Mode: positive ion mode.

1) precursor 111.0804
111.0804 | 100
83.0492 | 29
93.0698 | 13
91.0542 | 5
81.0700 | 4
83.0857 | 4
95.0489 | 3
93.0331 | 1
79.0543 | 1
Composition C7H11O+; not identified further. Likely class: Organooxygen compounds. Confidence 1.00. Elutes at 0.6 min.
Annotated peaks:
79.0543 = C6H7+ loss of CH4O
81.0700 = C6H9+ loss of CH2O
83.0492 = C5H7O+ loss of C2H4
83.0857 = C6H11+ loss of CO
93.0698 = C7H9+ loss of H2O
95.0489 = C6H7O+ loss of CH4
111.0804 = precursor

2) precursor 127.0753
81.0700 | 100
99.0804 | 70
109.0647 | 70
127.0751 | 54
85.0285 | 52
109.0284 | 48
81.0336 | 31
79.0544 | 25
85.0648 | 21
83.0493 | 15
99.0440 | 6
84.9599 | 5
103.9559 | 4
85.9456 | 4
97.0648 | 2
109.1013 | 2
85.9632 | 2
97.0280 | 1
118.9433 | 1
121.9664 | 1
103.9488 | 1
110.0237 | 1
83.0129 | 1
Composition C7H11O2+; not identified further. Confidence 1.00. Elutes at 0.7 min.
Annotated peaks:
79.0544 = C6H7+ loss of CH4O2
81.0336 = C5H5O+ loss of C2H6O
81.0700 = C6H9+ loss of CH2O2
83.0493 = C5H7O+ loss of C2H4O
85.0285 = C4H5O2+ loss of C3H6
85.0648 = C5H9O+ loss of C2H2O
99.0440 = C5H7O2+ loss of C2H4
99.0804 = C6H11O+ loss of CO
109.0647 = C7H9O+ loss of H2O
127.0751 = precursor

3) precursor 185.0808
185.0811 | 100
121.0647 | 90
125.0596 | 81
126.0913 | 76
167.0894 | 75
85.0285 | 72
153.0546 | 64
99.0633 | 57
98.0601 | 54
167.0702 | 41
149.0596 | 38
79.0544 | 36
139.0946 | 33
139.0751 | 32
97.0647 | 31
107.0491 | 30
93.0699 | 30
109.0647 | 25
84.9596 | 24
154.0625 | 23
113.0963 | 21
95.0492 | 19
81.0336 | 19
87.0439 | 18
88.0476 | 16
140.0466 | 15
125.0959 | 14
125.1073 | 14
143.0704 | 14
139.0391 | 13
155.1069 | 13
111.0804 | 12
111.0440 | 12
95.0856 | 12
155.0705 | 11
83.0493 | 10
Composition C9H13O4+; not identified further. Confidence 0.95. Elutes at 0.7 min.
Annotated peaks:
79.0544 = C6H7+
81.0336 = C5H5O+
83.0493 = C5H7O+
85.0285 = C4H5O2+
87.0439 = C4H7O2+ loss of C5H6O2
93.0699 = C7H9+ loss of C2H4O4
95.0492 = C6H7O+ loss of C3H6O3
95.0856 = C7H11+ loss of C2H2O4
97.0647 = C6H9O+ loss of C3H4O3
107.0491 = C7H7O+ loss of C2H6O3
109.0647 = C7H9O+ loss of C2H4O3
111.0440 = C6H7O2+ loss of C3H6O2
111.0804 = C7H11O+ loss of C2H2O3
113.0963 = C7H13O+ loss of C2O3
121.0647 = C8H9O+ loss of CH2O2 + H2O
125.0596 = C7H9O2+ loss of C2H4O2
139.0391 = C7H7O3+ loss of C2H6O
139.0751 = C8H11O2+ loss of CH2O2
140.0466 = C7H8O3+•
143.0704 = C7H11O3+ loss of C2H2O
149.0596 = C9H9O2+ loss of 2 H2O
153.0546 = C8H9O3+ loss of CH4O
154.0625 = C8H10O3+•
155.0705 = C8H11O3+ loss of CH2O
167.0702 = C9H11O3+ loss of H2O
185.0811 = precursor

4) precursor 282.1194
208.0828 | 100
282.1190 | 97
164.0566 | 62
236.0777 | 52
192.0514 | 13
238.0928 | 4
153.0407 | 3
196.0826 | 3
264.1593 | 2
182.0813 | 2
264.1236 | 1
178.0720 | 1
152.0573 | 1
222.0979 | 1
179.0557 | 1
Ion C11H16N5O4+, likely [M+H]+ of C11H15N5O4; structure open. Likely class: Imidazopyrimidines. Confidence 0.95. Elutes at 0.7 min.
Annotated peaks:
164.0566 = C6H6N5O+
192.0514 = C7H6N5O2+ loss of C4H10O2
208.0828 = C8H10N5O2+ loss of C3H6O2
236.0777 = C9H10N5O3+ loss of C2H6O
238.0928 = C9H12N5O3+ loss of C2H4O
282.1190 = precursor

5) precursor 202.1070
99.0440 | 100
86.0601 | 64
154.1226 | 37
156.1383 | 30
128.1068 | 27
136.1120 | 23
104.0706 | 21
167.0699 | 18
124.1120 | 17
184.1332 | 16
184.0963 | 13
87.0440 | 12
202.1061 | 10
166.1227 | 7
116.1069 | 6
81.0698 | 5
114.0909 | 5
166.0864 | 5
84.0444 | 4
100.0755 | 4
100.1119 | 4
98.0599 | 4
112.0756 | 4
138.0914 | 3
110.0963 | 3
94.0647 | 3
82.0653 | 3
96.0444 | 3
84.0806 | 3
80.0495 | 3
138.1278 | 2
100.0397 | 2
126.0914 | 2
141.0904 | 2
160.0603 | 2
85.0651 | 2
Composition C9H16NO4+; not identified further. Likely class: Carboxylic acids and derivatives. Confidence 0.99. Elutes at 0.7 min.
Annotated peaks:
81.0698 = C6H9+
84.0444 = C4H6NO+
86.0601 = C4H8NO+
87.0440 = C4H7O2+
99.0440 = C5H7O2+
100.0755 = C5H10NO+
100.1119 = C6H14N+
104.0706 = C4H10NO2+ loss of C5H6O2
114.0909 = C6H12NO+ loss of C3H4O3
116.1069 = C6H14NO+ loss of C3H2O3
124.1120 = C8H14N+ loss of CH2O4
128.1068 = C7H14NO+ loss of C2H2O3
166.0864 = C9H12NO2+ loss of 2 H2O
167.0699 = C9H11O3+ loss of H2O + NH3
184.0963 = C9H14NO3+ loss of H2O
202.1061 = precursor

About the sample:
Species named by the depositors: Homo sapiens
Instrument: Q Exactive
Preparation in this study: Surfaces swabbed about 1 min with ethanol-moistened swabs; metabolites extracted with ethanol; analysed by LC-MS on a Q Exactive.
Material: surface swab
Extract: ethanol
Setting: house
Dataset: Homechem LCMS data
MassIVE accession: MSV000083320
